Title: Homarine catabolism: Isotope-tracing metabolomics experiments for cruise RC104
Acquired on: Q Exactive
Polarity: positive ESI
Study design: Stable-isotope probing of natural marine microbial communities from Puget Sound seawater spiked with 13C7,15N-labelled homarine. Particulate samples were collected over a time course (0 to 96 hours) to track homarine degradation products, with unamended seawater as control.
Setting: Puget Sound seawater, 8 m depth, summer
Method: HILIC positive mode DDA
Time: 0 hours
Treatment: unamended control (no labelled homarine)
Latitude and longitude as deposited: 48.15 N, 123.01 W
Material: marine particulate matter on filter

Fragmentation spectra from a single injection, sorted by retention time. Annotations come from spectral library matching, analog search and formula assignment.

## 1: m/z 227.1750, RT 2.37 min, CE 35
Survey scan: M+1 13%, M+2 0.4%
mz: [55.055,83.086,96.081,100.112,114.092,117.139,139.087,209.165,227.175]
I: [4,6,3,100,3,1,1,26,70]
assignment: ["C4H7+","C6H11+",null,"C6H14N+",null,null,null,"C12H21N2O+ loss of H2O","precursor"]
-> The ion is C12H23N2O2+.

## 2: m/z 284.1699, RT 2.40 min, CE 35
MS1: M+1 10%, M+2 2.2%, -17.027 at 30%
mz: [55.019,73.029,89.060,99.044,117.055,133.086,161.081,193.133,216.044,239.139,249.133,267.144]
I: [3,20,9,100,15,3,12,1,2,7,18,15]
assignment: [null,"C3H5O2+","C4H9O2+","C5H7O2+","C5H9O3+",null,null,null,null,null,"C11H21O6+ loss of H2O + NH3","C11H23O7+ loss of NH3"]
-> Ion C11H26NO7+, likely [M+NH4]+ of C11H22O7; structure open.
Structure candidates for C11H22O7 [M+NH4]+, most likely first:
0.10 O=C(O)CCOCCOCCOCCOCCO (in silico)
0.05 O=C(CCOCCOCCOCCO)OCCO (in silico)
0.85 not listed

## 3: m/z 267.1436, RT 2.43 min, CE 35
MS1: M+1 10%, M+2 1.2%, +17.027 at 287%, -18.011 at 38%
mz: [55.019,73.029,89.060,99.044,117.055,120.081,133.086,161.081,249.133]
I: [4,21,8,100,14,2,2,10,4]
assignment: [null,"C3H5O2+","C4H9O2+","C5H7O2+","C5H9O3+",null,null,"C7H13O4+",null]
-> The ion is C11H23O7+.

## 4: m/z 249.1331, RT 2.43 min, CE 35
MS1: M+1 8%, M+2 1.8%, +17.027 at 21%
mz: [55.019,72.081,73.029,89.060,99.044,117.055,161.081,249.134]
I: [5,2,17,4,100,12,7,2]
assignment: ["C3H3O+",null,"C3H5O2+","C4H9O2+","C5H7O2+","C5H9O3+","C7H13O4+ loss of C4H8O2","precursor"]
-> The ion is C11H21O6+.

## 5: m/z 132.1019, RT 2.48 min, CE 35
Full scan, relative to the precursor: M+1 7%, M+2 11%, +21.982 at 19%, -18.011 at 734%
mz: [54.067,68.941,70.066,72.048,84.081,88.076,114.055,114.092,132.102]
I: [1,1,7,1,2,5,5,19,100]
assignment: [null,null,"C4H8N+ loss of C2H6O2",null,"C5H10N+ loss of CH4O2","C4H10NO+ loss of C2H4O",null,"C6H12NO+ loss of H2O","precursor"]
-> Ion C6H14NO2+, likely [M+H]+ of C6H13NO2; structure open.

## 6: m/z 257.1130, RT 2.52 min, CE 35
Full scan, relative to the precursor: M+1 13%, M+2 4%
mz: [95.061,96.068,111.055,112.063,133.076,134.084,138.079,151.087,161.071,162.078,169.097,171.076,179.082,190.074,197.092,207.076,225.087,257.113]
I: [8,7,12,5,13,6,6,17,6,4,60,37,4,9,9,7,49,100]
assignment: ["C5H7N2+",null,"C5H7N2O+",null,"C8H9N2+",null,null,"C8H11N2O+","C9H9N2O+ loss of C2H8O4",null,"C8H13N2O2+ loss of C3H4O3","C7H11N2O3+ loss of C4H6O2","C9H11N2O2+ loss of C2H6O3","C10H10N2O2+•","C9H13N2O3+ loss of C2H4O2","C10H11N2O3+ loss of CH6O2","C10H13N2O4+ loss of CH4O","precursor"]
-> The ion is C11H17N2O5+.

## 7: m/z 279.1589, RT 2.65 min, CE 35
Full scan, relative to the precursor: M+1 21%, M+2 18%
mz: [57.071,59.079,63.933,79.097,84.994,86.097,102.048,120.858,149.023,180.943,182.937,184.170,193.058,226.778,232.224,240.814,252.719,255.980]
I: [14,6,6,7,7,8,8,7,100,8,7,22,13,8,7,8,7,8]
assignment: ["C4H9+",null,null,null,null,null,null,null,"C8H5O3+",null,null,null,null,null,null,null,null,null]
-> The ion is C16H23O4+.
Structure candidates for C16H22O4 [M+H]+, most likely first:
0.30 Dibutyl phthalate, CCCCOC(=O)c1ccccc1C(=O)OCCCC
0.10 Diisobutyl phthalate, CC(C)COC(=O)c1ccccc1C(=O)OCC(C)C
0.06 2-Methyl butyl propyl phthalate, CCCOC(=O)c1ccccc1C(=O)OCC(C)CC
0.05 Octyl hydrogen phthalate, CCCCCCCCOC(=O)c1ccccc1C(=O)O
0.49 not listed

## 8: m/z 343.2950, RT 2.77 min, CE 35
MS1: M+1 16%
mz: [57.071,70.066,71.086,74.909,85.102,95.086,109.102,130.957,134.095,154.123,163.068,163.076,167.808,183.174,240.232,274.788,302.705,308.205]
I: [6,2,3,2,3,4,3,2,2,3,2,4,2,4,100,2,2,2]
assignment: ["C4H9+",null,null,null,null,null,null,null,null,null,null,null,null,null,"C15H30NO+",null,null,null]
-> The ion is C19H39N2O3+.

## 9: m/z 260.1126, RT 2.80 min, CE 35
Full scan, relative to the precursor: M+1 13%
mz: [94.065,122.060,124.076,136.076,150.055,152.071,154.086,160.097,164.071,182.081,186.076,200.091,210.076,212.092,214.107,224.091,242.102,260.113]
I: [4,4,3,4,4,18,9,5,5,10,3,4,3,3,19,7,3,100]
assignment: ["C6H8N+","C7H8NO+","C7H10NO+","C8H10NO+","C8H8NO2+","C8H10NO2+","C8H12NO2+","C7H14NO3+","C9H10NO2+ loss of C2H8O4","C9H12NO3+ loss of C2H6O3","C8H12NO4+ loss of C3H6O2","C9H14NO4+ loss of C2H4O2","C10H12NO4+ loss of CH6O2","C10H14NO4+ loss of CH4O2","C10H16NO4+ loss of CH2O2","C11H14NO4+ loss of 2 H2O","C11H16NO5+ loss of H2O","precursor"]
-> Ion C11H18NO6+, likely [M+H]+ of C11H17NO6; structure open.

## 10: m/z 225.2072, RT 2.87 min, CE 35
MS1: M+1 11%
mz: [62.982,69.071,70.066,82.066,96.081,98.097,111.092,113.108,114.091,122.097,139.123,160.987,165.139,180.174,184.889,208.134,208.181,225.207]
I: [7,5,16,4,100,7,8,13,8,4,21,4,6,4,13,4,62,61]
assignment: [null,"C5H9+","C4H8N+",null,"C6H10N+","C6H12N+","C6H11N2+","C6H13N2+",null,"C8H12N+","C8H15N2+ loss of C4H10N2",null,"C10H17N2+ loss of C2H8N2",null,null,null,"C12H22N3+ loss of NH3","precursor"]
-> Ion C12H25N4+, likely [M+H]+ of C12H24N4; structure open.
Structure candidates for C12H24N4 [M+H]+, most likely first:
0.14 CC1CC2NC(C)NC3NC(C)CC(N1)C23
0.10 5,12-dimethyl-1,4,8,11-tetrazacyclotetradeca-4,11-diene, CC1=NCCNCCC(C)=NCCNCC1
0.04 CC1CC2NC(C)CC3NC(C)CC(N1)N32
0.72 not listed

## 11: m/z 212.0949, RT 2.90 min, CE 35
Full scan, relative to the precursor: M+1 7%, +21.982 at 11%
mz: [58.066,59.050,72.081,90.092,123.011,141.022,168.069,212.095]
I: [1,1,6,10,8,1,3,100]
assignment: ["C3H8N+","C3H7O+","C4H10N+","C4H12NO+","C3H7O3S+ loss of C4H11NO","C3H9O4S+ loss of C4H9N","C5H14NO3S+ loss of C2H4O","precursor"]
-> The ion is C7H18NO4S+. Likely class: Organic sulfonic acids and derivatives.

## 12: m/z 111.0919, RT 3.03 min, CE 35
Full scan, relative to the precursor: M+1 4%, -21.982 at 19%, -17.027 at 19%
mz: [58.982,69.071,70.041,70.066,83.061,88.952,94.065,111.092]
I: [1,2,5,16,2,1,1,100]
assignment: [null,"C5H9+ loss of CH2N2",null,"C4H8N+ loss of C2H3N","C4H7N2+ loss of C2H4",null,"C6H8N+ loss of NH3","precursor"]
-> The ion is C6H11N2+.

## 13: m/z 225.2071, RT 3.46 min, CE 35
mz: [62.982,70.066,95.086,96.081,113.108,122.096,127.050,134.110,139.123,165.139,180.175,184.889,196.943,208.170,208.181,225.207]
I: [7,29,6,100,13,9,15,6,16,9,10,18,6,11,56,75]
assignment: [null,"C4H8N+","C7H11+","C6H10N+","C6H13N2+","C8H12N+",null,null,"C8H15N2+ loss of C4H10N2","C10H17N2+ loss of C2H8N2",null,null,null,null,"C12H22N3+ loss of NH3","precursor"]
-> Ion C12H25N4+, likely [M+H]+ of C12H24N4; structure open.
Structure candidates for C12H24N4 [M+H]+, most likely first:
0.14 CC1CC2NC(C)NC3NC(C)CC(N1)C23
0.10 5,12-dimethyl-1,4,8,11-tetrazacyclotetradeca-4,11-diene, CC1=NCCNCCC(C)=NCCNCC1
0.04 CC1CC2NC(C)CC3NC(C)CC(N1)N32
0.72 not listed

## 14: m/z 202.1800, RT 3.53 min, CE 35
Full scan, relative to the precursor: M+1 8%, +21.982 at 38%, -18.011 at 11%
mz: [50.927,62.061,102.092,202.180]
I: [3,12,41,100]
assignment: [null,"C2H8NO+","C5H12NO+","precursor"]
-> The ion is C11H24NO2+.
Structure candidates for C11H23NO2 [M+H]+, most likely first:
0.47 4-Hydroxy-1-(2-hydroxyethyl)-2,2,6,6-tetramethylpiperidine, CC1(C)CC(O)CC(C)(C)N1CCO
0.53 not listed

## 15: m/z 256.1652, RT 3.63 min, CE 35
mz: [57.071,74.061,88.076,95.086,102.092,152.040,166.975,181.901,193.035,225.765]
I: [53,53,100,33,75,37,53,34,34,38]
assignment: ["C4H9+","C3H8NO+","C4H10NO+","C7H11+","C5H12NO+",null,null,null,null,null]
-> The ion is C12H22N3O3+. Another ion of the same compound would help confirm this.

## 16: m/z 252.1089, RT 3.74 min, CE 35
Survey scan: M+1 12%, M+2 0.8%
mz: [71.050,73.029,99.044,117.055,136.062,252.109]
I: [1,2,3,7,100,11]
assignment: ["C4H7O+","C3H5O2+","C5H7O2+","C5H9O3+","C5H6N5+ protonated adenine","precursor"]
-> Deoxyadenosine, C10H13N5O3, [M+H]+, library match (level 2). SMILES Nc1ncnc2c1ncn2C1CC(O)C(CO)O1

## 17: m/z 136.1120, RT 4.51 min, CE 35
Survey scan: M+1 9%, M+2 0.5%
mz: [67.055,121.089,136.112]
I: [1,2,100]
assignment: ["C5H7+ loss of C4H7N","C8H11N+•","precursor"]
-> The ion is C9H14N+.

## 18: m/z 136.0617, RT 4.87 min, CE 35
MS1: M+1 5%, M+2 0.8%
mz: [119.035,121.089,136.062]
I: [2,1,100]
assignment: ["C5H3N4+ loss of NH3",null,"precursor"]
-> The ion is C5H6N5+.

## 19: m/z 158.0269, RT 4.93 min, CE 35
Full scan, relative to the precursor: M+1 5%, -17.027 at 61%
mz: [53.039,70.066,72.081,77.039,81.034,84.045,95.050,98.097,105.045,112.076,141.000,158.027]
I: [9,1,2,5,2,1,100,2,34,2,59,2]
assignment: ["C4H5+",null,null,"C6H5+ loss of H3NO2S",null,null,"C6H7O+ loss of HNOS",null,null,null,"C6H5O2S+ loss of NH3","precursor"]
-> The ion is C6H8NO2S+.

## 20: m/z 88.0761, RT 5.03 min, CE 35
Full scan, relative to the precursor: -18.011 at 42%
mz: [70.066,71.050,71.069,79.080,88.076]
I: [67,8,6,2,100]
assignment: ["C4H8N+ loss of H2O","C4H7O+ loss of NH3",null,null,"precursor"]
-> The ion is C4H10NO+.
Structure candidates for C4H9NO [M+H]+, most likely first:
0.07 3-methylazetidin-2-ol, CC1CNC1O
0.07 3-aminobut-3-en-2-ol, C=C(N)C(C)O
0.06 2-(1-Aziridinyl)ethanol, OCCN1CC1
0.04 2-aminobut-3-en-2-ol, C=CC(C)(N)O
0.76 not listed

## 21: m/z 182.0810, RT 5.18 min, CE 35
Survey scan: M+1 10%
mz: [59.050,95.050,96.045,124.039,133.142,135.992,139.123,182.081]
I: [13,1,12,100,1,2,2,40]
assignment: ["C3H7O+",null,"C5H6NO+ loss of C4H6O2","C6H6NO2+ loss of C3H6O",null,null,null,"precursor"]
-> Ion C9H12NO3+, likely [M+H]+ of C9H11NO3; structure open.
Structure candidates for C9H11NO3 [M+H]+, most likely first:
0.19 2-methoxyethyl pyridine-2-carboxylate, COCCOC(=O)c1ccccn1
0.06 3-hydroxypropyl pyridine-2-carboxylate, O=C(OCCCO)c1ccccn1
0.75 not listed

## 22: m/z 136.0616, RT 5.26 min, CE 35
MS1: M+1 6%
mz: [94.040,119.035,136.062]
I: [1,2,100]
assignment: ["C4H4N3+ loss of CH2N2","C5H3N4+ loss of NH3","precursor"]
-> The ion is C5H6N5+.

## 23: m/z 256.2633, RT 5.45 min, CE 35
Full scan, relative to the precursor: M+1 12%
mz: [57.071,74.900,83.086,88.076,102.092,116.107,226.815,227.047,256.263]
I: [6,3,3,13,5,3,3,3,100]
assignment: ["C4H9+",null,"C6H11+","C4H10NO+","C5H12NO+","C6H14NO+",null,null,"precursor"]
-> Ion C16H34NO+, likely [M+H]+ of C16H33NO; structure open.
Structure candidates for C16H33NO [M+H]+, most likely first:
0.21 Palmitamide, CCCCCCCCCCCCCCCC(N)=O
0.04 4-Dodecylmorpholine, CCCCCCCCCCCCN1CCOCC1
0.75 not listed

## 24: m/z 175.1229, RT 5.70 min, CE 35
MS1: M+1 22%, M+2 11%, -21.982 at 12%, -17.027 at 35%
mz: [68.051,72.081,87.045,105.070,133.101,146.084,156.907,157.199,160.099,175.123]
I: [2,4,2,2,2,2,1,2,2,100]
assignment: [null,"C4H10N+",null,"C8H9+ loss of C3H6N2","C10H13+ loss of CH2N2","C9H10N2+•",null,null,"C10H12N2+•","precursor"]
-> The ion is C11H15N2+.

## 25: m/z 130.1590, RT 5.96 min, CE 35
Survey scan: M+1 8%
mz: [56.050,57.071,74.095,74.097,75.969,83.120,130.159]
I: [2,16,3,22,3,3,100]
assignment: [null,"C4H9+ loss of C4H11N",null,"C4H12N+ loss of C4H8",null,null,"precursor"]
-> The ion is C8H20N+.

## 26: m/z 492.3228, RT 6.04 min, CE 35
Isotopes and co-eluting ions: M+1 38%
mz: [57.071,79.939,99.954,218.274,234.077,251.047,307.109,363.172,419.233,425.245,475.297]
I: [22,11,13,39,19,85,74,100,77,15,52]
assignment: ["C4H9+",null,null,null,null,"C12H12O4P+",null,"C20H28O4P+",null,null,"C28H44O4P+ loss of NH3"]
-> Ion C28H47NO4P+, likely [M+NH4]+ of C28H43O4P; structure open. Likely class: Organic phosphoric acids and derivatives.
Structure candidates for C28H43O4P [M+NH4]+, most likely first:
0.53 bis(2,4-ditert-butylphenyl) hydrogen phosphate, CC(C)(C)c1ccc(OP(=O)(O)Oc2ccc(C(C)(C)C)cc2C(C)(C)C)c(C(C)(C)C)c1
0.04 bis(2,6-ditert-butylphenyl) hydrogen phosphate, CC(C)(C)c1cccc(C(C)(C)C)c1OP(=O)(O)Oc1c(C(C)(C)C)cccc1C(C)(C)C
0.03 bis(3,5-ditert-butylphenyl) hydrogen phosphate, CC(C)(C)c1cc(OP(=O)(O)Oc2cc(C(C)(C)C)cc(C(C)(C)C)c2)cc(C(C)(C)C)c1
0.40 not listed

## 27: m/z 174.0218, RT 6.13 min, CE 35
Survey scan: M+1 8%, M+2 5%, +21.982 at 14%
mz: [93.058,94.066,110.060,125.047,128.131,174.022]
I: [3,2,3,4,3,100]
assignment: ["C6H7N+•","C6H8N+ loss of SO3","C6H8NO+ loss of O2S","C6H7NO2+•",null,"precursor"]
-> Ion C6H8NO3S+, likely [M+H]+ of C6H7NO3S; structure open.
Structure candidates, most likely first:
0.10 6-methylpyridine-3-sulfonic acid, Cc1ccc(S(=O)(=O)O)cn1 as [M+H]+
0.08 Metanilic acid, Nc1cccc(S(=O)(=O)O)c1 as [M+H]+
0.06 Sulfanilic acid, Nc1ccc(S(=O)(=O)O)cc1 as [M+H]+
0.04 1-methylpyridin-1-ium-4-sulfonic acid, C[n+]1ccc(S(=O)(=O)O)cc1 as [M]+
0.72 not listed

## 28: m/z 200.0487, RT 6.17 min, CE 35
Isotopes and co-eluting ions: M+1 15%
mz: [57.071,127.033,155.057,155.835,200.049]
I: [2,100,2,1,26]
assignment: [null,"C5H7N2S+ loss of C2H3NO2",null,null,"precursor"]
-> The ion is C7H10N3O2S+.

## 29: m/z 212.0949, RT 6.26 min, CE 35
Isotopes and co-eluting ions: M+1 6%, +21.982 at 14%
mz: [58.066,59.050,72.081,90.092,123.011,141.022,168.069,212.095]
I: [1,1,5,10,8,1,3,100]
assignment: ["C3H8N+","C3H7O+","C4H10N+","C4H12NO+","C3H7O3S+ loss of C4H11NO","C3H9O4S+ loss of C4H9N","C5H14NO3S+ loss of C2H4O","precursor"]
-> The ion is C7H18NO4S+.
